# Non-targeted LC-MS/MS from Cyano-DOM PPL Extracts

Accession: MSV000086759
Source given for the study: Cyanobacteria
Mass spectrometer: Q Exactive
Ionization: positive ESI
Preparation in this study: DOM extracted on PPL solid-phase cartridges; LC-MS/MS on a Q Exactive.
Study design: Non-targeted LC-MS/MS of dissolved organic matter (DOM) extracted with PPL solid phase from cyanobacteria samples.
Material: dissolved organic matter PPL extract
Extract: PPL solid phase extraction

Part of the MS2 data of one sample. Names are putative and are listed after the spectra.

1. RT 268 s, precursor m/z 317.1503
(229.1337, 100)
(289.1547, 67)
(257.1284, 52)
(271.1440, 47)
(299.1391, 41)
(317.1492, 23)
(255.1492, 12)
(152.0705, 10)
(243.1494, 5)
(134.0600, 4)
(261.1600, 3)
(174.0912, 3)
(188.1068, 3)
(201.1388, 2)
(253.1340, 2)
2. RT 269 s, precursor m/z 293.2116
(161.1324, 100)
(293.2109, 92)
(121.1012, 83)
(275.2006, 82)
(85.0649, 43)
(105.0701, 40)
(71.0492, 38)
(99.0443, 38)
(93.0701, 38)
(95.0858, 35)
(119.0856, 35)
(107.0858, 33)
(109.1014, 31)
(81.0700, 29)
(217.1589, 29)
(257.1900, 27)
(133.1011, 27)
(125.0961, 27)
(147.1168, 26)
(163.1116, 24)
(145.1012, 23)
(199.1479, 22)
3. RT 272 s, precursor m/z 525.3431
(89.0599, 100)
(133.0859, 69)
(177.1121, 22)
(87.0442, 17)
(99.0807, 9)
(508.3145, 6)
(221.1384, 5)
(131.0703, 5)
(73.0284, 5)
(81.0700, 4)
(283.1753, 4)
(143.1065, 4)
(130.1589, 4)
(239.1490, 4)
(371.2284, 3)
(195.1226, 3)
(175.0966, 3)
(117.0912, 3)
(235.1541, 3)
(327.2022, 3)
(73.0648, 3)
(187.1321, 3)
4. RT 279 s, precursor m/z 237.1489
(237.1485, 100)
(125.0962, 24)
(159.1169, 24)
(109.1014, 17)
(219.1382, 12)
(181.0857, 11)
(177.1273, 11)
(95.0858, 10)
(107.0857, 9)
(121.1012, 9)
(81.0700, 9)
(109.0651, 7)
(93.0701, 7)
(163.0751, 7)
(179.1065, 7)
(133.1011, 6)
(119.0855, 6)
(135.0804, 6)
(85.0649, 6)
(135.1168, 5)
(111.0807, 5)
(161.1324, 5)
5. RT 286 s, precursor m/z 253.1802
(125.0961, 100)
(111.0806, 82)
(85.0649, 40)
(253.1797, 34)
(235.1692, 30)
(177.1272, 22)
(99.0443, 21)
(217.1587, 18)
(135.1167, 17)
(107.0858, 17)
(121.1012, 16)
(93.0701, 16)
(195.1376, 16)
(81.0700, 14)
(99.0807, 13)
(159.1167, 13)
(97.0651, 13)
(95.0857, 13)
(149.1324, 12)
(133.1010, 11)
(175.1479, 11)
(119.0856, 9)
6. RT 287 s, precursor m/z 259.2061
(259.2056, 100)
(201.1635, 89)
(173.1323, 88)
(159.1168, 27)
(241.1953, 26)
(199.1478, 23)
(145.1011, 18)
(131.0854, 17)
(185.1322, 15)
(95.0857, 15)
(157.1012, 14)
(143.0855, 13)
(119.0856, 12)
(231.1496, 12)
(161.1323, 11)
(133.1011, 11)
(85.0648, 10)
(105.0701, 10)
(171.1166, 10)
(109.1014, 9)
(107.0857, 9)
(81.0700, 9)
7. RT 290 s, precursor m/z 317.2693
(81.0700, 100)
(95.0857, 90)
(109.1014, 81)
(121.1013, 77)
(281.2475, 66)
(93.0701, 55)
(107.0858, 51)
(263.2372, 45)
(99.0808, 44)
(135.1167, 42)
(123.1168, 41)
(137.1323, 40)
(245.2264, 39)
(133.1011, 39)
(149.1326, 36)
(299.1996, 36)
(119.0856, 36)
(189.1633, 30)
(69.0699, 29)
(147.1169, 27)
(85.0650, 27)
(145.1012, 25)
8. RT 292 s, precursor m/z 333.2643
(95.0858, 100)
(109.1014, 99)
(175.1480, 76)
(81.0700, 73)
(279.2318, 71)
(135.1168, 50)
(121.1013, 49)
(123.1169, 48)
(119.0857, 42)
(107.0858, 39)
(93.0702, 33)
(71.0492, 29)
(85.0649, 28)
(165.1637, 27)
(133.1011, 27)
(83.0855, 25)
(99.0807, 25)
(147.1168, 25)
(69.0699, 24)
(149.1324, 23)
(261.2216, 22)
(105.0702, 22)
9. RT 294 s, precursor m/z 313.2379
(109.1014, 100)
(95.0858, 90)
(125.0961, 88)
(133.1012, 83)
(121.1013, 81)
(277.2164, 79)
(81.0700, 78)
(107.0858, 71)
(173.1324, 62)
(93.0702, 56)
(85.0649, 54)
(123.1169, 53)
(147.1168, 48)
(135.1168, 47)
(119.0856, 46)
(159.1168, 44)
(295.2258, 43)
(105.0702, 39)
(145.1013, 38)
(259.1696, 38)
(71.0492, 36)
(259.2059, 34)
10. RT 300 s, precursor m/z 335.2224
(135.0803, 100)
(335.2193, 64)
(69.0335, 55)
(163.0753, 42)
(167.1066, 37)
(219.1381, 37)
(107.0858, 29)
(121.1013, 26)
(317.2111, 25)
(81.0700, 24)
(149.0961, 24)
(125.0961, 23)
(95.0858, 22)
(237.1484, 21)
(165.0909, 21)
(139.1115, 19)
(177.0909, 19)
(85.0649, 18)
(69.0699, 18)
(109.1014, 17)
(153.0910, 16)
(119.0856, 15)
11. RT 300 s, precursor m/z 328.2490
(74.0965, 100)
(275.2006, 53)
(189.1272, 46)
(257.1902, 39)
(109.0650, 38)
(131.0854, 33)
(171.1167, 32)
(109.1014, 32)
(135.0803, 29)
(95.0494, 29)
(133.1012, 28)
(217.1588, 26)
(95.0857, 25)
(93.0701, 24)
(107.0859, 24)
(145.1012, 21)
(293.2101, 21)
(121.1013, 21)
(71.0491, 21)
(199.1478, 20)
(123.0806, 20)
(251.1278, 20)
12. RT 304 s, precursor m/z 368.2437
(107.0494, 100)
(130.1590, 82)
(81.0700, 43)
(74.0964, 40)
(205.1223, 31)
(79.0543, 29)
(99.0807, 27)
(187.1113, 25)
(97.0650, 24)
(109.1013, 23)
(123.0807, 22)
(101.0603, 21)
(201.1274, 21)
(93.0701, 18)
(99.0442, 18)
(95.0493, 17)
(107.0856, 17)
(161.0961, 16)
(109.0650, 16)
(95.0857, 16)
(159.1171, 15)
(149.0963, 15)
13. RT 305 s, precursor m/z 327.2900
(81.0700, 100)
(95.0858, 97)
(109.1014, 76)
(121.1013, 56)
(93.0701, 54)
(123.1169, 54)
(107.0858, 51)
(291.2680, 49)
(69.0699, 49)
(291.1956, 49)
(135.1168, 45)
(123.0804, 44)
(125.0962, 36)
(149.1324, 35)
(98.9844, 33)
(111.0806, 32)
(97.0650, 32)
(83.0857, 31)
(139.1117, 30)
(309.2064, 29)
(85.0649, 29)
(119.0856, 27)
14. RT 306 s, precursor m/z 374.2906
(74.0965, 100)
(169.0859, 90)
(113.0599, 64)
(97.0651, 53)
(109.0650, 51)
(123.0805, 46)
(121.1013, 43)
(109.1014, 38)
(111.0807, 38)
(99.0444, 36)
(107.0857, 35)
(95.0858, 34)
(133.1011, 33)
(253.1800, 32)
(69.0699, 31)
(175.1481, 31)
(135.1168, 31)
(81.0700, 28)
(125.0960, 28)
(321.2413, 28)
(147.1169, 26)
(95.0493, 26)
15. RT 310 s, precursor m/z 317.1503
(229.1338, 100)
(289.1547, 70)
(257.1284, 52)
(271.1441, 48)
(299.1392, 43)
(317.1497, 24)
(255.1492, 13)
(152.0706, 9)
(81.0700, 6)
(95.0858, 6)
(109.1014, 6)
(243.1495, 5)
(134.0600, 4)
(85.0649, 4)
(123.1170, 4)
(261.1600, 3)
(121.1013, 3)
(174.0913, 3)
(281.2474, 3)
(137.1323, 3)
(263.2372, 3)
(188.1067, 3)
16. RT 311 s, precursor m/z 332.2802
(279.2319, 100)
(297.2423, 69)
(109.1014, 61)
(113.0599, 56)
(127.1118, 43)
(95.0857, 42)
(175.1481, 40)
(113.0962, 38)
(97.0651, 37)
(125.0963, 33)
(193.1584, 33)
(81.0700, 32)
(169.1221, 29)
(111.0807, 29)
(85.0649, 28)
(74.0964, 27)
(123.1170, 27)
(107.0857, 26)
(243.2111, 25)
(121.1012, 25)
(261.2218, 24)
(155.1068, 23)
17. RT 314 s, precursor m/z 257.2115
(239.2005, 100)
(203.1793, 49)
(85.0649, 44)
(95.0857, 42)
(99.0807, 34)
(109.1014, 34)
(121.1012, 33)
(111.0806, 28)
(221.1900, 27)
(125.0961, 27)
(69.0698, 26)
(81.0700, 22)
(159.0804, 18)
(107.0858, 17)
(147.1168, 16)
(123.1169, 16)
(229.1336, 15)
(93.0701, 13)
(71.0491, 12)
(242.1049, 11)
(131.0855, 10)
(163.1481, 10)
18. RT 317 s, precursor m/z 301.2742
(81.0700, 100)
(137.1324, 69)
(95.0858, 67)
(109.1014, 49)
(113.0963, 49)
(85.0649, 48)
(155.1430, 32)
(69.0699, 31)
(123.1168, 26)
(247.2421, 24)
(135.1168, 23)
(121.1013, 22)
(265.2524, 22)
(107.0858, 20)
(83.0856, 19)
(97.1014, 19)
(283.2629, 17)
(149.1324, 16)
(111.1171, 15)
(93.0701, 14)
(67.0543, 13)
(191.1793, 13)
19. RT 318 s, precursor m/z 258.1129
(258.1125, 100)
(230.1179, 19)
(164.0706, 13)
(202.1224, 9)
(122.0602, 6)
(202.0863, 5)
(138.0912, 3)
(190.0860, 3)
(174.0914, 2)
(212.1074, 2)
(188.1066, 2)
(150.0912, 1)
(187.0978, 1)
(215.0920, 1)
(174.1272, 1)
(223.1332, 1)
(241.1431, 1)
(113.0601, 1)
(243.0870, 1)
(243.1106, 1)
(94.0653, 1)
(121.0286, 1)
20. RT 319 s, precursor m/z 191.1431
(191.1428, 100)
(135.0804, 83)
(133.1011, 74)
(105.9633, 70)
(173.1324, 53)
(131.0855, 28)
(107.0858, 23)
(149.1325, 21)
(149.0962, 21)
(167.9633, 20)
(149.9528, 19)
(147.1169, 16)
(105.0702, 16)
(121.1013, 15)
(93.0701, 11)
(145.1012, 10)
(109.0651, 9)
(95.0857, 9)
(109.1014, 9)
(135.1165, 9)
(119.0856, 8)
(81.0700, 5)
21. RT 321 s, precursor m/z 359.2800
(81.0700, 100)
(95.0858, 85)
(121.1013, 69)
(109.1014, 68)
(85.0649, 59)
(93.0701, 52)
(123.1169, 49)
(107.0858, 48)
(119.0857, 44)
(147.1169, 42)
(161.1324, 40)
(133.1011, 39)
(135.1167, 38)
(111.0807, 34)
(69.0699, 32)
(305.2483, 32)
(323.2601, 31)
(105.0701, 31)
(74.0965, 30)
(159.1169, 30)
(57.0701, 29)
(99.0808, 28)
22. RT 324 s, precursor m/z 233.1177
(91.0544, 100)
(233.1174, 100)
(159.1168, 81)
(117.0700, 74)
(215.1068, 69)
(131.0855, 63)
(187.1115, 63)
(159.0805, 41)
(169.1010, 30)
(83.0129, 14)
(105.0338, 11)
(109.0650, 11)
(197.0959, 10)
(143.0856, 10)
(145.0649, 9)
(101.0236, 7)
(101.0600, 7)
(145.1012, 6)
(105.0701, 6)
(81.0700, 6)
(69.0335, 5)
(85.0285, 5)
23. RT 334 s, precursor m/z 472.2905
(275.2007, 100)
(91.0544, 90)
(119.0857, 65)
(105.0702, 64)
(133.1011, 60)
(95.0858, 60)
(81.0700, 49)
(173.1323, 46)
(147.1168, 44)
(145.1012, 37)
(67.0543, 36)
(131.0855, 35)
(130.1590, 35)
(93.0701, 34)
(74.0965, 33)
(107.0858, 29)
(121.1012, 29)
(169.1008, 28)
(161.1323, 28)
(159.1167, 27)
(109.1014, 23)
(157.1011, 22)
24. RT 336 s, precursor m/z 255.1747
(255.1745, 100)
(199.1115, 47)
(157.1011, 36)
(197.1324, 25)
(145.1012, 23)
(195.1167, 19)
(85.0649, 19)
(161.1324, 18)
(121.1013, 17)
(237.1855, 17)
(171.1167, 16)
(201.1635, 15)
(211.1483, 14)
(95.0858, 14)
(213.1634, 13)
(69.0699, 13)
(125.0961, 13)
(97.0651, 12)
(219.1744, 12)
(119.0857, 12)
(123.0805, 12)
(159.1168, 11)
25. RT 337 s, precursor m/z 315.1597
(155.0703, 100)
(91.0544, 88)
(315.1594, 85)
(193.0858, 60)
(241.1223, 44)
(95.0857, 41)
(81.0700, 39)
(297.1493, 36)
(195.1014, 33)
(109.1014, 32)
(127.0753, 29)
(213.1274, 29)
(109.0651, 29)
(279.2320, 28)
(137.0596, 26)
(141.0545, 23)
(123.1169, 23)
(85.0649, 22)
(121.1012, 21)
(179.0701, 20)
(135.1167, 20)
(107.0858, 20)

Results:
1 (317.1503): Ion C17H21N2O4+, likely [M+H]+ of C17H20N2O4; structure open. Likely class: Tetrapyrroles and derivatives. (p = 0.86).
Chance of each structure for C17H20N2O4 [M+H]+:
- 0.11 CCC1=C(C)C(=O)NC1=Cc1[nH]c(C=O)c(CCC(=O)O)c1C (in silico)
- 0.05 CCC1=C(C)C(=Cc2[nH]c(C=O)c(CCC(=O)O)c2C)NC1=O (in silico)
- 0.84 something else
Peaks:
- 317.1492 C17H21N2O4+ (precursor)
- 299.1391 C17H19N2O3+
- 289.1547 C16H21N2O3+
- 271.1440 C16H19N2O2+
- 257.1284 C15H17N2O2+
- 255.1492 C16H19N2O+
- 243.1494 C15H19N2O+
- 229.1337 C14H17N2O+
- 152.0705 C8H10NO2+
- 134.0600 C8H8NO+
2 (293.2116): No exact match. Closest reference: Dihydrotestosterone, CC12CCC3C(CCC4CC(=O)CCC43C)C1CCC2O ([M+H]+ 291.2319), shifted by +1.9793 (+O -CH2). (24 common, 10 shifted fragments) Formula C18H28O3, [M+H]+. The scaffold is a hypothesis.
Peaks:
- 293.2109 C18H29O3+ (precursor)
- 275.2006 C18H27O2+
- 257.1900 C18H25O+
- 217.1589 C15H21O+
- 199.1479 C15H19+
- 163.1116 C11H15O+
- 161.1324 C12H17+
- 147.1168 C11H15+
- 145.1012 C11H13+
- 133.1011 C10H13+
- 125.0961 C8H13O+
- 121.1012 C9H13+
- 119.0856 C9H11+
- 109.1014 C8H13+
- 107.0858 C8H11+
- 105.0701 C8H9+
- 99.0443 C5H7O2+
- 95.0858 C7H11+
- 93.0701 C7H9+
- 85.0649 C5H9O+
- 81.0700 C6H9+
- 71.0492 C4H7O+
3 (525.3431): The ion is best explained as C29H49O8+.
Peaks:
- 283.1753 C12H27O7+
- 143.1065 C8H15O2+
- 131.0703 C6H11O3+
- 99.0807 C6H11O+
- 87.0442 C4H7O2+
- 81.0700 C6H9+
- 73.0284 C3H5O2+
4 (237.1489): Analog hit: Walleminone | C=C1CC(O)C(O)C(C)C(=O)CC2C1CC2(C)C | [M+H]+ | delta -16.0313 | -CH4. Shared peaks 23, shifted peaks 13. Likely C14H20O3, observed as [M+H]+. The formula is firmer than the structure.
Peaks:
- 237.1485 C14H21O3+ (precursor)
- 219.1382 C14H19O2+
- 181.0857 C10H13O3+
- 179.1065 C11H15O2+
- 177.1273 C12H17O+
- 163.0751 C10H11O2+
- 161.1324 C12H17+
- 159.1169 C12H15+
- 135.1168 C10H15+
- 135.0804 C9H11O+
- 133.1011 C10H13+
- 125.0962 C8H13O+
- 121.1012 C9H13+
- 119.0855 C9H11+
- 109.1014 C8H13+
- 109.0651 C7H9O+
- 107.0857 C8H11+
- 95.0858 C7H11+
- 93.0701 C7H9+
- 85.0649 C5H9O+
- 81.0700 C6H9+
5 (253.1802): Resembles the [M+H]+ spectrum of 1-methyl-4-(6-methylhept-5-en-2-yl)-2,3-dioxabicyclo[2.2.2]oct-5-ene (CC(C)=CCCC(C)C12C=CC(C)(CC1)OO2, m/z 237.1849); the precursor differs by +O. 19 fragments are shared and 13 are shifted. That gives C15H24O3 ([M+H]+). The formula is firmer than the structure.
Peaks:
- 253.1797 C15H25O3+ (precursor)
- 235.1692 C15H23O2+
- 217.1587 C15H21O+
- 195.1376 C12H19O2+
- 177.1272 C12H17O+
- 175.1479 C13H19+
- 159.1167 C12H15+
- 149.1324 C11H17+
- 135.1167 C10H15+
- 133.1010 C10H13+
- 125.0961 C8H13O+
- 121.1012 C9H13+
- 119.0856 C9H11+
- 111.0806 C7H11O+
- 107.0858 C8H11+
- 99.0807 C6H11O+
- 97.0651 C6H9O+
- 95.0857 C7H11+
- 93.0701 C7H9+
- 85.0649 C5H9O+
- 81.0700 C6H9+
6 (259.2061): The ion is C18H27O+. (p = 1.00).
Peaks:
- 259.2056 C18H27O+ (precursor)
- 241.1953 C18H25+
- 201.1635 C15H21+
- 199.1478 C15H19+
- 185.1322 C14H17+
- 173.1323 C13H17+
- 171.1166 C13H15+
- 161.1323 C12H17+
- 159.1168 C12H15+
- 157.1012 C12H13+
- 145.1011 C11H13+
- 143.0855 C11H11+
- 133.1011 C10H13+
- 131.0854 C10H11+
- 119.0856 C9H11+
- 109.1014 C8H13+
- 107.0857 C8H11+
- 105.0701 C8H9+
- 95.0857 C7H11+
- 85.0648 C5H9O+
- 81.0700 C6H9+
7 (317.2693): Ion C18H37O4+, likely [M+H]+ of C18H36O4; structure open.
Peaks:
- 281.2475 C18H33O2+
- 263.2372 C18H31O+
- 245.2264 C18H29+
- 149.1326 C11H17+
- 147.1169 C11H15+
- 145.1012 C11H13+
- 137.1323 C10H17+
- 135.1167 C10H15+
- 133.1011 C10H13+
- 123.1168 C9H15+
- 121.1013 C9H13+
- 119.0856 C9H11+
- 109.1014 C8H13+
- 107.0858 C8H11+
- 99.0808 C6H11O+
- 95.0857 C7H11+
- 93.0701 C7H9+
- 85.0650 C5H9O+
- 81.0700 C6H9+
- 69.0699 C5H9+
8 (333.2643): The ion is C18H37O5+. Likely class: Fatty Acyls.
Peaks:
- 279.2318 C18H31O2+
- 261.2216 C18H29O+
- 175.1480 C13H19+
- 165.1637 C12H21+
- 149.1324 C11H17+
- 147.1168 C11H15+
- 135.1168 C10H15+
- 133.1011 C10H13+
- 123.1169 C9H15+
- 121.1013 C9H13+
- 119.0857 C9H11+
- 109.1014 C8H13+
- 107.0858 C8H11+
- 105.0702 C8H9+
- 99.0807 C6H11O+
- 95.0858 C7H11+
- 93.0702 C7H9+
- 85.0649 C5H9O+
- 83.0855 C6H11+
- 81.0700 C6H9+
- 71.0492 C4H7O+
- 69.0699 C5H9+
9 (313.2379): The ion is C18H33O4+.
Peaks:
- 277.2164 C18H29O2+
- 259.2059 C18H27O+
- 159.1168 C12H15+
- 147.1168 C11H15+
- 145.1013 C11H13+
- 135.1168 C10H15+
- 133.1012 C10H13+
- 125.0961 C8H13O+
- 123.1169 C9H15+
- 121.1013 C9H13+
- 119.0856 C9H11+
- 109.1014 C8H13+
- 107.0858 C8H11+
- 105.0702 C8H9+
- 95.0858 C7H11+
- 93.0702 C7H9+
- 85.0649 C5H9O+
- 81.0700 C6H9+
- 71.0492 C4H7O+
10 (335.2224): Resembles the [M+H-H2O]+ spectrum of FA 18:3;O2 (m/z 293.2111); the precursor differs by +C2H2O. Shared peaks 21, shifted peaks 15. That gives C20H31O4+. The link is tentative.
Peaks:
- 335.2193 C20H31O4+ (precursor)
- 317.2111 C20H29O3+
- 219.1381 C14H19O2+
- 177.0909 C11H13O2+
- 167.1066 C10H15O2+
- 165.0909 C10H13O2+
- 163.0753 C10H11O2+
- 153.0910 C9H13O2+
- 149.0961 C10H13O+
- 139.1115 C9H15O+
- 135.0803 C9H11O+
- 125.0961 C8H13O+
- 121.1013 C9H13+
- 119.0856 C9H11+
- 109.1014 C8H13+
- 107.0858 C8H11+
- 95.0858 C7H11+
- 85.0649 C5H9O+
- 81.0700 C6H9+
- 69.0699 C5H9+
- 69.0335 C4H5O+
11 (328.2490): The ion is C18H34NO4+. (p = 0.94).
Peaks:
- 275.2006 C18H27O2+
- 257.1902 C18H25O+
- 217.1588 C15H21O+
- 199.1478 C15H19+
- 171.1167 C13H15+
- 145.1012 C11H13+
- 135.0803 C9H11O+
- 133.1012 C10H13+
- 131.0854 C10H11+
- 123.0806 C8H11O+
- 121.1013 C9H13+
- 109.1014 C8H13+
- 109.0650 C7H9O+
- 107.0859 C8H11+
- 95.0857 C7H11+
- 95.0494 C6H7O+
- 93.0701 C7H9+
- 71.0491 C4H7O+
12 (368.2437): The ion is C20H34NO5+. (p = 0.99).
Peaks:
- 205.1223 C13H17O2+
- 201.1274 C14H17O+
- 187.1113 C13H15O+
- 161.0961 C11H13O+
- 159.1171 C12H15+
- 149.0963 C10H13O+
- 123.0807 C8H11O+
- 109.1013 C8H13+
- 109.0650 C7H9O+
- 107.0856 C8H11+
- 107.0494 C7H7O+
- 101.0603 C5H9O2+
- 99.0807 C6H11O+
- 99.0442 C5H7O2+
- 97.0650 C6H9O+
- 95.0857 C7H11+
- 95.0493 C6H7O+
- 93.0701 C7H9+
- 81.0700 C6H9+
- 79.0543 C6H7+
13 (327.2900): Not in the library, but it fragments like FA 18:2;O offset by +30.0470 = +C2H6. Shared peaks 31, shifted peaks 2. So [M+H]+ of C20H38O3. Treat the relationship as a lead only.
Peaks:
- 291.2680 C20H35O+
- 149.1324 C11H17+
- 139.1117 C9H15O+
- 135.1168 C10H15+
- 125.0962 C8H13O+
- 123.1169 C9H15+
- 121.1013 C9H13+
- 119.0856 C9H11+
- 111.0806 C7H11O+
- 109.1014 C8H13+
- 107.0858 C8H11+
- 97.0650 C6H9O+
- 95.0858 C7H11+
- 93.0701 C7H9+
- 85.0649 C5H9O+
- 83.0857 C6H11+
- 81.0700 C6H9+
- 69.0699 C5H9+
14 (374.2906): The ion is C20H40NO5+.
Peaks:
- 175.1481 C13H19+
- 169.0859 C9H13O3+
- 147.1169 C11H15+
- 135.1168 C10H15+
- 133.1011 C10H13+
- 125.0960 C8H13O+
- 123.0805 C8H11O+
- 121.1013 C9H13+
- 113.0599 C6H9O2+
- 111.0807 C7H11O+
- 109.1014 C8H13+
- 109.0650 C7H9O+
- 107.0857 C8H11+
- 99.0444 C5H7O2+
- 97.0651 C6H9O+
- 95.0858 C7H11+
- 95.0493 C6H7O+
- 81.0700 C6H9+
- 69.0699 C5H9+
15 (317.1503): Ion C17H21N2O4+, likely [M+H]+ of C17H20N2O4; structure open. Likely class: Tetrapyrroles and derivatives. (p = 0.85).
Chance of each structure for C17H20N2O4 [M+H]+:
- 0.11 CCC1=C(C)C(=O)NC1=Cc1[nH]c(C=O)c(CCC(=O)O)c1C (in silico)
- 0.05 CCC1=C(C)C(=Cc2[nH]c(C=O)c(CCC(=O)O)c2C)NC1=O (in silico)
- 0.84 something else
Peaks:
- 317.1497 C17H21N2O4+ (precursor)
- 299.1392 C17H19N2O3+
- 289.1547 C16H21N2O3+
- 271.1441 C16H19N2O2+
- 257.1284 C15H17N2O2+
- 255.1492 C16H19N2O+
- 243.1495 C15H19N2O+
- 229.1338 C14H17N2O+
- 152.0706 C8H10NO2+
- 134.0600 C8H8NO+
- 109.1014 C8H13+
- 95.0858 C7H11+
- 85.0649 C5H9O+
- 81.0700 C6H9+
16 (332.2802): The ion is C18H38NO4+. (p = 0.99).
Peaks:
- 297.2423 C18H33O3+
- 279.2319 C18H31O2+
- 261.2218 C18H29O+
- 243.2111 C18H27+
- 175.1481 C13H19+
- 169.1221 C10H17O2+
- 155.1068 C9H15O2+
- 127.1118 C8H15O+
- 125.0963 C8H13O+
- 123.1170 C9H15+
- 121.1012 C9H13+
- 113.0962 C7H13O+
- 113.0599 C6H9O2+
- 111.0807 C7H11O+
- 109.1014 C8H13+
- 107.0857 C8H11+
- 97.0651 C6H9O+
- 95.0857 C7H11+
- 85.0649 C5H9O+
- 81.0700 C6H9+
17 (257.2115): The ion is C15H29O3+.
Peaks:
- 239.2005 C15H27O2+
- 221.1900 C15H25O+
- 203.1793 C15H23+
- 163.1481 C12H19+
- 131.0855 C10H11+
- 125.0961 C8H13O+
- 123.1169 C9H15+
- 121.1012 C9H13+
- 111.0806 C7H11O+
- 109.1014 C8H13+
- 107.0858 C8H11+
- 99.0807 C6H11O+
- 95.0857 C7H11+
- 93.0701 C7H9+
- 85.0649 C5H9O+
- 81.0700 C6H9+
- 71.0491 C4H7O+
- 69.0698 C5H9+
18 (301.2742): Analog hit: FA 18:1 | [M+H]+ | delta +18.0106 | +H2O. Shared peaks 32, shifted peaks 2. That gives C18H37O3+. Probably water added: a hydrated form, or a less dehydrated ion of the same compound; the site is not known. The scaffold is a hypothesis.
Peaks:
- 283.2629 C18H35O2+
- 265.2524 C18H33O+
- 247.2421 C18H31+
- 155.1430 C10H19O+
- 149.1324 C11H17+
- 137.1324 C10H17+
- 135.1168 C10H15+
- 123.1168 C9H15+
- 121.1013 C9H13+
- 113.0963 C7H13O+
- 111.1171 C8H15+
- 109.1014 C8H13+
- 107.0858 C8H11+
- 97.1014 C7H13+
- 95.0858 C7H11+
- 93.0701 C7H9+
- 85.0649 C5H9O+
- 83.0856 C6H11+
- 81.0700 C6H9+
- 69.0699 C5H9+
- 67.0543 C5H7+
19 (258.1129): The ion is C15H16NO3+.
Peaks:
- 258.1125 C15H16NO3+ (precursor)
- 230.1179 C14H16NO2+
- 212.1074 C14H14NO+
- 202.1224 C13H16NO+
- 202.0863 C12H12NO2+
- 190.0860 C11H12NO2+
- 188.1066 C12H14NO+
- 174.1272 C12H16N+
- 174.0914 C11H12NO+
- 164.0706 C9H10NO2+
- 150.0912 C9H12NO+
- 138.0912 C8H12NO+
- 122.0602 C7H8NO+
- 121.0286 C7H5O2+
- 113.0601 C6H9O2+
- 94.0653 C6H8N+
20 (191.1431): The ion is C13H19O+.
Peaks:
- 191.1428 C13H19O+ (precursor)
- 173.1324 C13H17+
- 149.1325 C11H17+
- 149.0962 C10H13O+
- 147.1169 C11H15+
- 145.1012 C11H13+
- 135.1165 C10H15+
- 135.0804 C9H11O+
- 133.1011 C10H13+
- 131.0855 C10H11+
- 121.1013 C9H13+
- 119.0856 C9H11+
- 109.1014 C8H13+
- 109.0651 C7H9O+
- 107.0858 C8H11+
- 105.0702 C8H9+
- 95.0857 C7H11+
- 93.0701 C7H9+
- 81.0700 C6H9+
21 (359.2800): Ion C20H39O5+, likely [M+H]+ of C20H38O5; structure open. Likely class: Prenol lipids.
Peaks:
- 305.2483 C20H33O2+
- 161.1324 C12H17+
- 159.1169 C12H15+
- 147.1169 C11H15+
- 135.1167 C10H15+
- 133.1011 C10H13+
- 123.1169 C9H15+
- 121.1013 C9H13+
- 119.0857 C9H11+
- 111.0807 C7H11O+
- 109.1014 C8H13+
- 107.0858 C8H11+
- 105.0701 C8H9+
- 99.0808 C6H11O+
- 95.0858 C7H11+
- 93.0701 C7H9+
- 85.0649 C5H9O+
- 81.0700 C6H9+
- 69.0699 C5H9+
- 57.0701 C4H9+
22 (233.1177): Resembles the [M+H]+ spectrum of a known compound (CC1C(=O)OC2C3=C(CO)C(=O)C=CC3(C)CCC12, m/z 263.1278); the precursor differs by -CH2O. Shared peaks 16, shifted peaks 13. Formula C14H16O3, [M+H]+. The link is tentative.
Peaks:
- 233.1174 C14H17O3+ (precursor)
- 215.1068 C14H15O2+
- 197.0959 C14H13O+
- 187.1115 C13H15O+
- 169.1010 C13H13+
- 159.1168 C12H15+
- 159.0805 C11H11O+
- 145.1012 C11H13+
- 145.0649 C10H9O+
- 143.0856 C11H11+
- 131.0855 C10H11+
- 117.0700 C9H9+
- 105.0701 C8H9+
- 91.0544 C7H7+
- 81.0700 C6H9+
- 69.0335 C4H5O+
23 (472.2905): Tentative composition C24H42NO8+. (p = 0.62).
Peaks:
- 275.2007 C18H27O2+
- 173.1323 C13H17+
- 169.1008 C13H13+
- 161.1323 C12H17+
- 159.1167 C12H15+
- 157.1011 C12H13+
- 147.1168 C11H15+
- 145.1012 C11H13+
- 133.1011 C10H13+
- 131.0855 C10H11+
- 121.1012 C9H13+
- 119.0857 C9H11+
- 109.1014 C8H13+
- 107.0858 C8H11+
- 105.0702 C8H9+
- 95.0858 C7H11+
- 93.0701 C7H9+
- 91.0544 C7H7+
- 81.0700 C6H9+
- 67.0543 C5H7+
24 (255.1747): The ion is C18H23O+.
Peaks:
- 255.1745 C18H23O+ (precursor)
- 213.1634 C16H21+
- 211.1483 C16H19+
- 201.1635 C15H21+
- 199.1115 C14H15O+
- 197.1324 C15H17+
- 195.1167 C15H15+
- 171.1167 C13H15+
- 161.1324 C12H17+
- 159.1168 C12H15+
- 157.1011 C12H13+
- 145.1012 C11H13+
- 125.0961 C8H13O+
- 123.0805 C8H11O+
- 121.1013 C9H13+
- 119.0857 C9H11+
- 97.0651 C6H9O+
- 95.0858 C7H11+
- 85.0649 C5H9O+
- 69.0699 C5H9+
25 (315.1597): The ion is C19H23O4+.
Peaks:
- 315.1594 C19H23O4+ (precursor)
- 297.1493 C19H21O3+
- 241.1223 C16H17O2+
- 213.1274 C15H17O+
- 195.1014 C11H15O3+
- 193.0858 C11H13O3+
- 179.0701 C10H11O3+
- 155.0703 C8H11O3+
- 141.0545 C7H9O3+
- 137.0596 C8H9O2+
- 135.1167 C10H15+
- 127.0753 C7H11O2+
- 123.1169 C9H15+
- 121.1012 C9H13+
- 109.1014 C8H13+
- 109.0651 C7H9O+
- 107.0858 C8H11+
- 95.0857 C7H11+
- 91.0544 C7H7+
- 85.0649 C5H9O+
- 81.0700 C6H9+
